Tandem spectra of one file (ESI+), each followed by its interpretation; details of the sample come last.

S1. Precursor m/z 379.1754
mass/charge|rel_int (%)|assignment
255.1382|26.44|C17H19O2+
269.1534|32.67|C18H21O2+
287.1641|27.17|C18H23O3+
297.1484|36.57|C19H21O3+
301.1433|25.49|C18H21O4+
315.1591|49.83|C19H23O4+
333.1699|35.64|C19H25O5+
343.1543|34.99|C20H23O5+
361.1646|59.91|C20H25O6+
379.1738|100.00|C20H27O7+ precursor
Which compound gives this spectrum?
Ion formula C20H27O7+; adduct and structure open. Retention 6.5 min.

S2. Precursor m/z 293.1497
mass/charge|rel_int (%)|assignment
105.0336|97.17|C7H5O+
145.1011|15.87|C11H13+
159.1169|15.66|C12H15+
187.1116|18.02|C13H15O+
191.0703|100.00|C11H11O3+
201.1276|16.69|C14H17O+
229.1226|22.88|
233.1168|18.58|C14H17O3+
247.1329|25.10|
275.1279|33.03|
What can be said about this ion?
Ion formula C15H21N2O4+; adduct and structure open. This ion alone may not settle the call. Retention 6.5 min.

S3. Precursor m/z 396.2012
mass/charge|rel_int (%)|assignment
193.0952|33.89|
269.1536|21.98|C18H21O2+
297.1482|24.74|C19H21O3+
301.1432|25.98|C18H21O4+
315.1592|52.15|C19H23O4+
319.1544|22.35|C18H23O5+
333.1697|40.01|C19H25O5+
343.1541|45.17|C20H23O5+
361.1651|100.00|C20H25O6+
379.1755|64.70|C20H27O7+
Which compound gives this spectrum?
Ion formula C20H30NO7+; adduct and structure open. Retention 6.5 min.

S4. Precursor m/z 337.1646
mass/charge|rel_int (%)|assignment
171.1167|30.37|C13H15+
217.1226|32.03|C14H17O2+
231.1380|37.55|C15H19O2+
245.1542|40.50|C16H21O2+
259.1328|31.20|C16H19O3+
273.1487|75.34|C17H21O3+
291.1593|52.15|C17H23O4+
301.1433|56.49|C18H21O4+
319.1542|80.76|C18H23O5+
337.1649|100.00|C18H25O6+ precursor
Identity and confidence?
Ion formula C18H25O6+; adduct and structure open. Retention 6.5 min.

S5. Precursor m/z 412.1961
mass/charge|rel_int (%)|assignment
271.1329|26.34|C17H19O3+
313.1434|30.64|C19H21O4+
317.1384|30.18|C18H21O5+
331.1539|56.05|C19H23O5+
349.1649|46.70|C19H25O6+
359.1485|47.12|C20H23O6+
359.1866|25.88|
363.1442|28.10|C19H23O7+
377.1592|100.00|C20H25O7+
395.1700|52.93|C20H27O8+
What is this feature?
Likely formula C20H26O8 ([M+NH4]+, ion C20H30NO8+). Retention 6.5 min.

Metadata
Source given for the study: environmental samples
Instrument: Q Exactive
Preparation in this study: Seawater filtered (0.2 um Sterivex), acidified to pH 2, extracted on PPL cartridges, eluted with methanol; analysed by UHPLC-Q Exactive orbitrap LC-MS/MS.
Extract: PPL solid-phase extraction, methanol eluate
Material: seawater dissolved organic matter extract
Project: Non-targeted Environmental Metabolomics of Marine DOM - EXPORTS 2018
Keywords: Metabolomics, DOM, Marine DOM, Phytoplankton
